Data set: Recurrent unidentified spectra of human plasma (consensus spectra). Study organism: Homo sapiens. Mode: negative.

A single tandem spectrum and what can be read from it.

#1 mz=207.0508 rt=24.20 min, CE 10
{"mzs": [59.0137,73.0293,128.1158,133.0501,161.0453,162.0483,207.0506], "intensities": [2,5,1,2,100,3,6], "annotation": ["","C3H5O2-","","","C6H9O5-","","C7H11O7- precursor"]}
Interpretation: Ion formula C7H11O7-; adduct and structure open. (p = 1.00)
